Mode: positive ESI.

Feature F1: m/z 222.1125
121.065 / 100 [C8H9O+],
180.102 / 51 [C10H14NO2+],
163.075 / 26 [C10H11O2+],
222.112 / 22 [precursor],
87.045 / 5 [C4H7O2+],
138.091 / 3
Interpretation: Ion C12H16NO3+, likely [M+H]+ of C12H15NO3; structure open. (p = 0.96). tR 243 s.
Ranked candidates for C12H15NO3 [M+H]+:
  N,O-Diacetyltyramine, CC(=O)NCCc1ccc(OC(C)=O)cc1 0.43
  other 0.57

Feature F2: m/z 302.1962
267.159 / 100 [C15H23O4+],
209.117 / 69 [C12H17O3+],
144.044 / 42 [C9H6NO+],
249.148 / 25 [C15H21O3+],
278.982 / 24,
261.123 / 24,
194.011 / 18,
216.982 / 18,
155.092 / 18,
120.081 / 14 [C8H10N+],
117.058 / 14 [C8H7N+•],
193.991 / 14,
112.087 / 13,
238.001 / 12,
234.992 / 12,
121.065 / 11 [C8H9O+],
237.908 / 10,
237.977 / 9,
123.081 / 7 [C8H11O+],
191.107 / 7 [C12H15O2+],
167.107 / 7 [C10H15O2+],
224.898 / 7,
105.034 / 6 [C7H5O+],
188.987 / 6,
121.101 / 6 [C9H13+],
176.001 / 6,
217.007 / 6,
231.138 / 6 [C15H19O2+]
Interpretation: The ion is C15H28NO5+. (p = 0.91). tR 245 s.

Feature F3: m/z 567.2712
130.065 / 100 [C9H8N+],
284.139 / 86 [C16H18N3O2+],
170.060 / 11 [C11H8NO+],
132.081 / 8 [C9H10N+],
159.092 / 2,
153.066 / 2
Interpretation: The ion is C32H35N6O4+. Class: Carboxylic acids and derivatives. (p = 1.00). tR 240 s.

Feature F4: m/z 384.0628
356.069 / 100 [C15H13F3N3O2S+],
166.086 / 39 [C9H12NO2+],
90.977 / 17,
338.058 / 10 [C15H11F3N3OS+],
301.139 / 5,
130.065 / 5 [C9H8N+],
384.068 / 4,
341.034 / 4,
342.981 / 4,
314.985 / 3,
201.124 / 3,
332.996 / 3,
209.001 / 3,
131.069 / 3,
112.087 / 3,
84.081 / 2,
379.085 / 2,
83.061 / 2,
164.093 / 2
Interpretation: Level 4: C16H13F3N3O3S+. tR 243 s.

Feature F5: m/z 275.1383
190.086 / 100 [C11H12NO2+],
144.081 / 14 [C10H10N+],
134.060 / 9 [C8H8NO+],
160.076 / 8 [C10H10NO+],
98.060 / 7 [C5H8NO+],
118.065 / 5 [C8H8N+],
172.076 / 3,
162.055 / 3,
162.091 / 2
Interpretation: Ion C15H19N2O3+, likely [M+H]+ of C15H18N2O3; structure open. (p = 0.98). tR 244 s.

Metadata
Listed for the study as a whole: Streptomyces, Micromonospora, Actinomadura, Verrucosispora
Acquired on: Q Exactive
Extract: ethyl acetate
Strain: PTE-031
Material: bacterial culture crude extract
Method: Q Exactive, C18, positive mode
Time: 7 days
Medium: medium A1
Data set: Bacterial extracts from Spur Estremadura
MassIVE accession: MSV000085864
